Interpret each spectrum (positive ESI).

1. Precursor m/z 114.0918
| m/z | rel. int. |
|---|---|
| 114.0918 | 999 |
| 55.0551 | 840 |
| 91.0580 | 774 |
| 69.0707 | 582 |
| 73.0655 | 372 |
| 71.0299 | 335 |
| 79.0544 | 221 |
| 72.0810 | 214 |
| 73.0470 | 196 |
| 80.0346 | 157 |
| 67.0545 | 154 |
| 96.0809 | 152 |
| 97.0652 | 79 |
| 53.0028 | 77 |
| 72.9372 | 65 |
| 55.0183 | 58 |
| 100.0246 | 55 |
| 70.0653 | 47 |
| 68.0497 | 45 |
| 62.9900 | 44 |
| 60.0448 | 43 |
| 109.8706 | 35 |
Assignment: The ion is C6H12NO+. Eluted at 4.1 min.
Assigned peaks: 53.0028 C3HO+ (C3H11N lost) | 55.0183 C3H3O+ (C3H9N lost) | 55.0551 C4H7+ (C2H5NO lost) | 60.0448 C2H6NO+ (C4H6 lost) | 67.0545 C5H7+ (CH5NO lost) | 68.0497 C4H6N+ (C2H6O lost) | 69.0707 C5H9+ (CH3NO lost) | 70.0653 C4H8N+ (C2H4O lost) | 72.0810 C4H10N+ (C2H2O lost) | 73.0655 C4H9O+ (C2H3N lost) | 79.0544 C6H7+ (H2O + NH3 lost) | 96.0809 C6H10N+ (H2O lost) | 97.0652 C6H9O+ (NH3 lost) | 114.0918 C6H12NO+ (precursor)

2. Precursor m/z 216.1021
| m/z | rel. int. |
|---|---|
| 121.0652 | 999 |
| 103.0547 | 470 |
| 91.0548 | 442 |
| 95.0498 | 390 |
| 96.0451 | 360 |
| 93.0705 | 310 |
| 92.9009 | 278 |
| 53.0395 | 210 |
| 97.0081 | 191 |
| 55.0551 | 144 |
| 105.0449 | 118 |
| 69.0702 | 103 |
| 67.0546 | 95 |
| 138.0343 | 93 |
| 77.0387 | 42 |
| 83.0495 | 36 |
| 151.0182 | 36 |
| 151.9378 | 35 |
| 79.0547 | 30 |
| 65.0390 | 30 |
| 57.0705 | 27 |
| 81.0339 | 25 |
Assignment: The ion is C13H14NO2+. Eluted at 4.4 min.
Assigned peaks: 53.0395 C4H5+ (C9H9NO2 lost) | 55.0551 C4H7+ (C9H7NO2 lost) | 67.0546 C5H7+ (C8H7NO2 lost) | 69.0702 C5H9+ (C8H5NO2 lost) | 77.0387 C6H5+ (C7H9NO2 lost) | 91.0548 C7H7+ (C6H7NO2 lost) | 93.0705 C7H9+ (C6H5NO2 lost) | 95.0498 C6H7O+ (C7H7NO lost) | 96.0451 C5H6NO+ (C8H8O lost) | 103.0547 C8H7+ (C5H7NO2 lost) | 121.0652 C8H9O+ (C5H5NO lost)

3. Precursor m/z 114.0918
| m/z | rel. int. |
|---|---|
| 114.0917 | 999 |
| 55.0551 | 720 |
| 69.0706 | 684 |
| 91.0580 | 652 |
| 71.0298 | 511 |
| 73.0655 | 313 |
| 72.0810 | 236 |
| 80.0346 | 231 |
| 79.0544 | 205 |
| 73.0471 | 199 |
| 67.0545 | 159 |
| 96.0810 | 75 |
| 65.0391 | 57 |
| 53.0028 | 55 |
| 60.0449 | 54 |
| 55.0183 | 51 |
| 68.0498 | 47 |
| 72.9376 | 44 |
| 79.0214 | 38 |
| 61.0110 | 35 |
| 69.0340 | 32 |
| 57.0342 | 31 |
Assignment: The ion is C6H12NO+. Eluted at 4.4 min.
Assigned peaks: 53.0028 C3HO+ (C3H11N lost) | 55.0183 C3H3O+ (C3H9N lost) | 55.0551 C4H7+ (C2H5NO lost) | 57.0342 C3H5O+ (C3H7N lost) | 60.0449 C2H6NO+ (C4H6 lost) | 65.0391 C5H5+ (CH7NO lost) | 67.0545 C5H7+ (CH5NO lost) | 68.0498 C4H6N+ (C2H6O lost) | 69.0340 C4H5O+ (C2H7N lost) | 69.0706 C5H9+ (CH3NO lost) | 72.0810 C4H10N+ (C2H2O lost) | 73.0655 C4H9O+ (C2H3N lost) | 79.0544 C6H7+ (H2O + NH3 lost) | 96.0810 C6H10N+ (H2O lost) | 114.0917 C6H12NO+ (precursor)

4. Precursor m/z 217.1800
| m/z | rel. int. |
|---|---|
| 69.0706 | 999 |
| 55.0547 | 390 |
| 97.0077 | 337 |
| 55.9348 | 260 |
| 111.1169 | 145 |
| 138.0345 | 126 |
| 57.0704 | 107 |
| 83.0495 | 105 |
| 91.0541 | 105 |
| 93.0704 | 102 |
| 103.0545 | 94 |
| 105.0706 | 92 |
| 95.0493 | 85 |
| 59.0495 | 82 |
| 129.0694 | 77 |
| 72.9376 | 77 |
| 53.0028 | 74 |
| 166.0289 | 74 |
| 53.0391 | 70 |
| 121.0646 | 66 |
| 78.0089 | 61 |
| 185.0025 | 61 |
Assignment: C12H25O3+; most likely C12H24O3 as [M+H]+. No structure assigned. Eluted at 4.6 min.
Chance of each structure for C12H24O3 [M+H]+: 0.07 CC(C)C(=O)OCC(C)(C)C(O)C(C)C | 0.04 (1-hydroxy-2,2,4-trimethylpentan-3-yl) 2-methylpropanoate, CC(C)C(=O)OC(C(C)C)C(C)(C)CO | 0.89 none of these
Assigned peaks: 53.0028 C3HO+ (C9H24O2 lost) | 53.0391 C4H5+ (C8H20O3 lost) | 55.0547 C4H7+ (C8H18O3 lost) | 57.0704 C4H9+ (C8H16O3 lost) | 59.0495 C3H7O+ (C9H18O2 lost) | 69.0706 C5H9+ (C7H16O3 lost) | 83.0495 C5H7O+ (C7H18O2 lost) | 91.0541 C7H7+ (C5H18O3 lost) | 93.0704 C7H9+ (C5H16O3 lost) | 95.0493 C6H7O+ (C6H18O2 lost) | 105.0706 C8H9+ (C4H16O3 lost) | 111.1169 C8H15+ (C4H10O3 lost)

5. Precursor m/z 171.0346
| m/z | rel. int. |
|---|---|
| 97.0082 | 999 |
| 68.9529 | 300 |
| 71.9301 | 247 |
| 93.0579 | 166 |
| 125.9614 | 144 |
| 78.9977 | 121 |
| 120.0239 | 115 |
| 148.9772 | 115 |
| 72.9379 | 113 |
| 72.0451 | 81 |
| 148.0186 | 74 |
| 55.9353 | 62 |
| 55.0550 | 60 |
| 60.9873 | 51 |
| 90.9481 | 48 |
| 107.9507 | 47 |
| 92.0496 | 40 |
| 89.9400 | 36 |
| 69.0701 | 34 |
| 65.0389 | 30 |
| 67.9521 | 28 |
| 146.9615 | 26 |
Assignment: No confident match or formula. Eluted at 4.7 min.

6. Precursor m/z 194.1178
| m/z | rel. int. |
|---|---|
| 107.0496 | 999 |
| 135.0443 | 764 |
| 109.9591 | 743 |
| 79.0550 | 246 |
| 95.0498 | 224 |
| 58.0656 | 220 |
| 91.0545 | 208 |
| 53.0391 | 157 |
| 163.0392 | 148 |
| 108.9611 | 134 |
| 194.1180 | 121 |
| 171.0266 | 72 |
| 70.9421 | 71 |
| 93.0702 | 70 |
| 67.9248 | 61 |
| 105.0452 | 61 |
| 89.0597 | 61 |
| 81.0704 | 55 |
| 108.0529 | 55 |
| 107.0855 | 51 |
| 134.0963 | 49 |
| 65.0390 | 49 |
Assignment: C11H16NO2+; most likely C11H15NO2 as [M+H]+. No structure assigned. Eluted at 4.7 min.
Assigned peaks: 53.0391 C4H5+ (C7H11NO2 lost) | 58.0656 C3H8N+ (C8H8O2 lost) | 65.0390 C5H5+ (C6H11NO2 lost) | 79.0550 C6H7+ (C5H9NO2 lost) | 81.0704 C6H9+ (C5H7NO2 lost) | 91.0545 C7H7+ (C4H9NO2 lost) | 93.0702 C7H9+ (C4H7NO2 lost) | 95.0498 C6H7O+ (C5H9NO lost) | 107.0496 C7H7O+ (C4H9NO lost) | 107.0855 C8H11+ (C3H5NO2 lost) | 134.0963 C9H12N+ (C2H4O2 lost) | 135.0443 C8H7O2+ (C3H9N lost) | 194.1180 C11H16NO2+ (precursor)

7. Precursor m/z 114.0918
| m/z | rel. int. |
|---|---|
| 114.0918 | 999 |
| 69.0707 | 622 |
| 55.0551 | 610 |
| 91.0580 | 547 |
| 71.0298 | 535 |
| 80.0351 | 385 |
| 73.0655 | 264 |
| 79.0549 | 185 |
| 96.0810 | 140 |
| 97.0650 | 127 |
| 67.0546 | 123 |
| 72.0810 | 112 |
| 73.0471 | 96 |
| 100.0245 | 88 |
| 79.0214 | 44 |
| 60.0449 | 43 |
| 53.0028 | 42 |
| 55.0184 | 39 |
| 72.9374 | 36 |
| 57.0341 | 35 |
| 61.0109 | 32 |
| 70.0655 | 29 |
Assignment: The ion is C6H12NO+. Eluted at 4.8 min.
Assigned peaks: 53.0028 C3HO+ (C3H11N lost) | 55.0184 C3H3O+ (C3H9N lost) | 55.0551 C4H7+ (C2H5NO lost) | 57.0341 C3H5O+ (C3H7N lost) | 60.0449 C2H6NO+ (C4H6 lost) | 67.0546 C5H7+ (CH5NO lost) | 69.0707 C5H9+ (CH3NO lost) | 70.0655 C4H8N+ (C2H4O lost) | 72.0810 C4H10N+ (C2H2O lost) | 73.0655 C4H9O+ (C2H3N lost) | 79.0549 C6H7+ (H2O + NH3 lost) | 96.0810 C6H10N+ (H2O lost) | 97.0650 C6H9O+ (NH3 lost) | 114.0918 C6H12NO+ (precursor)

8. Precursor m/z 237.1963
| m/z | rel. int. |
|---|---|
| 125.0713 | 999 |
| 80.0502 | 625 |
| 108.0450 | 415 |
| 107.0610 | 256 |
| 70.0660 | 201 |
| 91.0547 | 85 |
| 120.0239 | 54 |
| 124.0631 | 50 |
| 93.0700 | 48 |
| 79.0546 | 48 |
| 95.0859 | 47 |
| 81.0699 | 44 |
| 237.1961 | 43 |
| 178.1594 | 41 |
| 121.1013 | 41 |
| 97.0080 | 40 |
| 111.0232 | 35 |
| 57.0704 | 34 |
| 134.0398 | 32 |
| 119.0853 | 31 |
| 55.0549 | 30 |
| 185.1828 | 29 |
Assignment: C14H25N2O+; most likely C14H24N2O as [M+H]+. No structure assigned. Eluted at 4.9 min.
Assigned peaks: 70.0660 C4H8N+ (C10H17NO lost) | 79.0546 C6H7+ (C8H18N2O lost) | 80.0502 C5H6N+ (C9H19NO lost) | 81.0699 C6H9+ (C8H16N2O lost) | 91.0547 C7H7+ (C7H18N2O lost) | 93.0700 C7H9+ (C7H16N2O lost) | 95.0859 C7H11+ (C7H14N2O lost) | 107.0610 C6H7N2+ (C8H18O lost) | 108.0450 C6H6NO+ (C8H19N lost) | 121.1013 C9H13+ (C5H12N2O lost) | 125.0713 C6H9N2O+ (C8H16 lost) | 178.1594 C12H20N+ (C2H5NO lost) | 237.1961 C14H25N2O+ (precursor)

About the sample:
MS platform: Thermo-Fisher Q-Orbitrap MS/MS
Preparation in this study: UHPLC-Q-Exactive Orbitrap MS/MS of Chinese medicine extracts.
Study design: Non-targeted UHPLC-Q-Exactive screening of pyrrolizidine alkaloids in Chinese medicinal plants. Runs are plant extracts.
Project: B metadata-massive datasets upload-2021-11-1
Accession: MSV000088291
